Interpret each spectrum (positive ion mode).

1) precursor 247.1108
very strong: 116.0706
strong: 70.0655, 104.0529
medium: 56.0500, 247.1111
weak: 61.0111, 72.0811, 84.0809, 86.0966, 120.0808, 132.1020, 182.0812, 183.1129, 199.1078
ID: Composition C10H19N2O3S+; not identified further. Likely class: Carboxylic acids and derivatives. Observed at 70 s.
Fragment ions: 56.0500 C3H6N+ loss of C7H13NO3S; 61.0111 C2H5S+ loss of C8H14N2O3; 70.0655 C4H8N+ loss of C6H11NO3S; 72.0811 C4H10N+ loss of C6H9NO3S; 86.0966 C5H12N+ loss of C5H7NO3S; 104.0529 C4H10NS+ loss of C6H9NO3; 116.0706 C5H10NO2+ loss of C5H9NOS; 199.1078 C9H15N2O3+ loss of CH4S; 247.1111 C10H19N2O3S+ precursor

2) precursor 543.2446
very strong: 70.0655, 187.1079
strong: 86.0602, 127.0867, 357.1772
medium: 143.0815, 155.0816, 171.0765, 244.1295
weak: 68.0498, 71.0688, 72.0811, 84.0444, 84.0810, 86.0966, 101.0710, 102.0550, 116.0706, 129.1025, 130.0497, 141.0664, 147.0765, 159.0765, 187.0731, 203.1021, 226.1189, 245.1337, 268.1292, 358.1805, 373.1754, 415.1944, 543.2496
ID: Ion C22H35N6O10+, likely [M+H]+ of C22H34N6O10; structure open. Observed at 86 s.
Fragment ions: 70.0655 C4H8N+; 84.0444 C4H6NO+; 86.0602 C4H8NO+; 127.0867 C6H11N2O+; 129.1025 C6H13N2O+; 141.0664 C6H9N2O2+; 143.0815 C6H11N2O2+; 155.0816 C7H11N2O2+; 159.0765 C6H11N2O3+; 171.0765 C7H11N2O3+; 187.0731 C8H7N6+; 187.1079 C8H15N2O3+; 244.1295 C10H18N3O4+; 415.1944 C16H27N6O7+ loss of C6H8O3
Chance of each structure for C22H34N6O10 [M+H]+: CC(NC(=O)C1CCCN1C(=O)CNC(=O)C1CC(O)CN1C(=O)C(CCC(=O)O)NC(=O)CN)C(=O)O (in silico): 0.19; not listed: 0.81

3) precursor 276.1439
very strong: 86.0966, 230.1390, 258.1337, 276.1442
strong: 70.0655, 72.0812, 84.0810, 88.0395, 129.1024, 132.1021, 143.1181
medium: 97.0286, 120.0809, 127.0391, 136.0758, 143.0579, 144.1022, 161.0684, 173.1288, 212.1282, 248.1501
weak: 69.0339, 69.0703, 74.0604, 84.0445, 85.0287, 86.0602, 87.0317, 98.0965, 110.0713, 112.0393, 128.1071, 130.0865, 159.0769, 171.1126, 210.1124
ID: Tentative composition C12H22NO6+. Observed at 87 s.
Fragment ions: 69.0339 C4H5O+; 69.0703 C5H9+; 70.0655 C4H8N+; 72.0812 C4H10N+; 74.0604 C3H8NO+; 84.0445 C4H6NO+ loss of C8H16O5; 84.0810 C5H10N+ loss of C7H12O6; 85.0287 C4H5O2+ loss of C8H17NO4; 86.0602 C4H8NO+ loss of C8H14O5; 86.0966 C5H12N+ loss of C7H10O6; 88.0395 C3H6NO2+ loss of C9H16O4; 97.0286 C5H5O2+ loss of C7H17NO4; 98.0965 C6H12N+ loss of C6H10O6; 112.0393 C5H6NO2+ loss of C7H16O4; 120.0809 C8H10N+ loss of C4H12O6; 127.0391 C6H7O3+ loss of C6H15NO3; 128.1071 C7H14NO+ loss of C5H8O5; 130.0865 C6H12NO2+ loss of C6H10O4; 132.1021 C6H14NO2+ loss of C6H8O4; 136.0758 C8H10NO+ loss of C4H12O5; 144.1022 C7H14NO2+ loss of C5H8O4; 210.1124 C11H16NO3+ loss of CH6O3; 212.1282 C11H18NO3+ loss of CH2O2 + H2O; 230.1390 C11H20NO4+ loss of CH2O2; 248.1501 C11H22NO5+ loss of CO; 258.1337 C12H20NO5+ loss of H2O; 276.1442 C12H22NO6+ precursor

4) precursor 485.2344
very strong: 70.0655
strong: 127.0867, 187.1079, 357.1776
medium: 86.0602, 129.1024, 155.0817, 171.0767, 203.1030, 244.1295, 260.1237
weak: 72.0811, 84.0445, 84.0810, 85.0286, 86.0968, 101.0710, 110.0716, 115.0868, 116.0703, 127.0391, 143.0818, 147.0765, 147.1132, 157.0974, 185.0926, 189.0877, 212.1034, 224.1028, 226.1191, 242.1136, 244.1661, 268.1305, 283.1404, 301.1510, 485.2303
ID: Ion C20H33N6O8+, likely [M+H]+ of C20H32N6O8; structure open. Observed at 87 s.
Fragment ions: 70.0655 C4H8N+; 84.0445 C4H6NO+; 84.0810 C5H10N+; 86.0602 C4H8NO+; 86.0968 C5H12N+; 101.0710 C4H9N2O+; 110.0716 C5H8N3+; 127.0867 C6H11N2O+; 129.1024 C6H13N2O+; 143.0818 C6H11N2O2+; 147.0765 C5H11N2O3+; 155.0817 C7H11N2O2+; 171.0767 C7H11N2O3+; 185.0926 C8H13N2O3+; 187.1079 C8H15N2O3+; 203.1030 C8H15N2O4+; 226.1191 C10H16N3O3+; 242.1136 C10H16N3O4+; 244.1295 C10H18N3O4+; 260.1237 C10H18N3O5+; 357.1776 C15H25N4O6+ loss of C5H8N2O2; 485.2303 C20H33N6O8+ precursor

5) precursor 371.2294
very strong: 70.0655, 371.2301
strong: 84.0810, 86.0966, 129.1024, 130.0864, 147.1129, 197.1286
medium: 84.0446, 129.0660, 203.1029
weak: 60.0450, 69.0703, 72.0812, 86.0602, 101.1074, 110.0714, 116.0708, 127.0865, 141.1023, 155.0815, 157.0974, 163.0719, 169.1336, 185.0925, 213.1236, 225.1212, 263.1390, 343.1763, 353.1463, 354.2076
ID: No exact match. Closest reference: PyroGlu-Pro-Lys, NCCCCC(NC(=O)C1CCCN1C(=O)C1CCC(=O)N1)C(=O)O ([M+H]+ 355.1976), shifted by +16.0313 (+CH4). That gives C17H30N4O5 ([M+H]+). Treat the relationship as a lead only. Observed at 103 s.
Fragment ions: 70.0655 C4H8N+; 84.0446 C4H6NO+; 84.0810 C5H10N+; 86.0966 C5H12N+; 101.1074 C5H13N2+; 129.1024 C6H13N2O+; 130.0864 C6H12NO2+; 147.1129 C6H15N2O2+; 197.1286 C10H17N2O2+ loss of C7H14N2O3; 213.1236 C10H17N2O3+ loss of C7H14N2O2; 371.2301 C17H31N4O5+ precursor

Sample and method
Sample origin: Bacteroides thetaiotaomicron
Instrument: Q Exactive
Study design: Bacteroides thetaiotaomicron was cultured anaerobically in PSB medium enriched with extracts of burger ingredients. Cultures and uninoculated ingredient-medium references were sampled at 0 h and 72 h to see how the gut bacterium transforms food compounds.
Strain: VPI-5482
Time: 72 h
Treatment: Mayonnaise extract
Medium: PSB
Method: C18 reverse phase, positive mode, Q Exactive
Extract: C18 SPE, methanol-water (1:1)
Project: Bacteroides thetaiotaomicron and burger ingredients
